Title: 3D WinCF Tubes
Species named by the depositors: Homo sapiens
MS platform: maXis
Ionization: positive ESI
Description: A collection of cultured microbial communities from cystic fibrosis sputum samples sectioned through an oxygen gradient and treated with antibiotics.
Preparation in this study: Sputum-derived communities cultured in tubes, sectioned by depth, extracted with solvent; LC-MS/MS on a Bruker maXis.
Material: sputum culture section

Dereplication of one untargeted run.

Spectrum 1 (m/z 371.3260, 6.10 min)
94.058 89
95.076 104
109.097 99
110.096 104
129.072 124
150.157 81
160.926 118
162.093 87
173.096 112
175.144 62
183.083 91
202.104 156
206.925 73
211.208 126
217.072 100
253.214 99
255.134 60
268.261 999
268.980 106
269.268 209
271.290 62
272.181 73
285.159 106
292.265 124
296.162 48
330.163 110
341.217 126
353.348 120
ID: Ion formula C21H43N2O3+; adduct and structure open. Confidence 0.92.
Peak assignments: 110.096: C7H12N+ | 173.096: C12H13O+ | 175.144: C8H19N2O2+ | 253.214: C16H29O2+ | 268.261: C17H34NO+ | 292.265: C19H34NO+

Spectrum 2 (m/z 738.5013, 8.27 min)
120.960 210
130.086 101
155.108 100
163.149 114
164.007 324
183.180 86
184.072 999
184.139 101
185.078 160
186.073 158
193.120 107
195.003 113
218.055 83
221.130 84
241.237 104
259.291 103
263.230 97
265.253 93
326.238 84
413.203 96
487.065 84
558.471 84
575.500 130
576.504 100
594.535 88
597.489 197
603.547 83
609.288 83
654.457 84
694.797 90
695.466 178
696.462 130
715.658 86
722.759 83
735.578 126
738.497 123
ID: Ion formula C39H74NNaO8P+; adduct and structure open. Likely class: Glycerophospholipids. Another ion of the same compound would help confirm this. Confidence 0.90.
Peak assignments: 130.086: C6H12NO2+ | 163.149: C12H19+ | 164.007: C2H8NNaO4P+ | 186.073: C6H13NNaO4+ | 218.055: C6H14NNaO4P+ | 265.253: C18H33O+ | 413.203: C19H35NaO6P+ | 738.497: C39H74NNaO8P+ precursor

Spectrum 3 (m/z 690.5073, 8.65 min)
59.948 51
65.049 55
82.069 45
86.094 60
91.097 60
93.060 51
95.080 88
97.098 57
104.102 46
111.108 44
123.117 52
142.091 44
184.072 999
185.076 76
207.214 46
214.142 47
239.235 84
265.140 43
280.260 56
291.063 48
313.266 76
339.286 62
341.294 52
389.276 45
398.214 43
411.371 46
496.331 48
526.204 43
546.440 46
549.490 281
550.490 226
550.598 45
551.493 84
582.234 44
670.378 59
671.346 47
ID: Ion formula C37H73NO8P+; adduct and structure open. Likely class: Glycerophospholipids. Confidence 0.99.
Peak assignments: 123.117: C9H15+ | 214.142: C11H20NO3+ | 239.235: C16H31O+ | 265.140: C15H21O4+ | 280.260: C18H34NO+ | 339.286: C21H39O3+ | 549.490: C35H65O4+ | 550.490: C31H69NO4P+

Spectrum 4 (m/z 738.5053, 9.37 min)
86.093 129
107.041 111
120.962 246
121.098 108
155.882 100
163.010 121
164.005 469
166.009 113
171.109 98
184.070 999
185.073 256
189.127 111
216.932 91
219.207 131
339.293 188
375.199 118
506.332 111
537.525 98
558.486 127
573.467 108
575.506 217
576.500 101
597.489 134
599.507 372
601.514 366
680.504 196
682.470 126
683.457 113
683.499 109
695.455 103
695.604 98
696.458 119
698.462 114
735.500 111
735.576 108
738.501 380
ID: Ion formula C39H74NNaO8P+; adduct and structure open. Likely class: Glycerophospholipids. Another ion of the same compound would help confirm this. Confidence 0.92.
Peak assignments: 189.127: C13H17O+ | 575.506: C37H67O4+ | 576.500: C36H66NO4+ | 601.514: C37H70NaO4+ | 682.470: C36H70NNaO7P+ | 695.455: C37H69NaO8P+ | 696.458: C36H68NNaO8P+ | 738.501: C39H74NNaO8P+ precursor

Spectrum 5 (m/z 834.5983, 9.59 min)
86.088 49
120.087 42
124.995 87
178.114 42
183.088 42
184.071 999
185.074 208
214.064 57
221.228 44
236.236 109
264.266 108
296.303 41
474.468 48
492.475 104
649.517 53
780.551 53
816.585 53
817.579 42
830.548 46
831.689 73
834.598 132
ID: phosphatidylcholine; PC 40:6; C48H84NO8P; [M+H]+.
Peak assignments: 236.236: C16H30N+ | 264.266: C18H34N+ | 474.468: C32H60NO+ | 492.475: C32H62NO2+ | 780.551: C44H79NO8P+ | 816.585: C48H83NO7P+

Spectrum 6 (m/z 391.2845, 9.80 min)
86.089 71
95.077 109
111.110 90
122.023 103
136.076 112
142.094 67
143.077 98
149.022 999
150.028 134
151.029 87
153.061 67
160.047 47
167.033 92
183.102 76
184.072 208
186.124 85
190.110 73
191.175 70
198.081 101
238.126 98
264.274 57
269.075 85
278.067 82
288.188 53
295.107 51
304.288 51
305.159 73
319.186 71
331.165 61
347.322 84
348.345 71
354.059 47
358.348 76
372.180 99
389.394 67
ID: Ion formula C24H39O4+; adduct and structure open. Likely class: Benzene and substituted derivatives. Confidence 0.99.
Peak assignments: 149.022: C8H5O3+ | 167.033: C8H7O4+ | 183.102: C10H15O3+

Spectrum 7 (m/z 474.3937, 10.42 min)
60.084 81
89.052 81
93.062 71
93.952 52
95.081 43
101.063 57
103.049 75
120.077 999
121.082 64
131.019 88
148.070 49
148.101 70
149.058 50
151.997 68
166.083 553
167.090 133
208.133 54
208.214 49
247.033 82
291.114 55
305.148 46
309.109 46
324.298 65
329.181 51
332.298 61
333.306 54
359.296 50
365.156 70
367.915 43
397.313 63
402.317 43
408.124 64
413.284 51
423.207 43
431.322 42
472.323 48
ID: Ion formula C30H52NO3+; adduct and structure open. Likely class: Carboxylic acids and derivatives. Confidence 1.00.
Peak assignments: 149.058: C9H9O2+ | 208.133: C12H18NO2+ | 359.296: C24H39O2+

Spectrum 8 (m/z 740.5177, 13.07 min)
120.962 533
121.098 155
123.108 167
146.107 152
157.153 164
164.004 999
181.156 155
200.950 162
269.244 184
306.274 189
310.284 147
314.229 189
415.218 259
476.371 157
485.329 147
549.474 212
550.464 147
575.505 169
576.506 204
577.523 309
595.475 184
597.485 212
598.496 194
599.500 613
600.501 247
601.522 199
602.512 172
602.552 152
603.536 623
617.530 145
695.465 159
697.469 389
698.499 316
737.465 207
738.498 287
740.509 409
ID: PE 36:4, C41H74NO8P, [M+H]+; phosphatidylethanolamine by its class-specific fragments.
Peak assignments: 314.229: C17H32NO4+ | 476.371: C29H50NO4+ | 576.506: C33H71NO4P+ | 595.475: C39H63O4+ | 598.496: C35H69NO4P+ | 599.500: C39H67O4+ | 601.522: C39H69O4+ | 602.512: C38H68NO4+ | 603.536: C39H71O4+ | 695.465: C39H68O8P+
